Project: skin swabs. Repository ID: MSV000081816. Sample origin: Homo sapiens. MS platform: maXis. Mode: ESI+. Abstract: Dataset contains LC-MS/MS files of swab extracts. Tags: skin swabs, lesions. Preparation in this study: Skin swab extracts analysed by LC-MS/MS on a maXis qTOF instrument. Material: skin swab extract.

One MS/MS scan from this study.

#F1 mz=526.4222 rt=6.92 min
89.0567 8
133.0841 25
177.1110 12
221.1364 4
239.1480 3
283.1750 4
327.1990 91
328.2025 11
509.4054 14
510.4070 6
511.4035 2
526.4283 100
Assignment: C34H55NO3, [M+H]+, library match (level 2). SMILES CC(CCC(=O)NC12CC3CC(CC(C3)C1)C2)C1CCC2C3C(O)CC4CC(O)CCC4(C)C3CCC12C Alternative with the same formula: CC(CCC(=O)NC12CC3CC(CC(C3)C1)C2)C1CCC2C3CCC4CC(O)CCC4(C)C3CC(O)C12C.
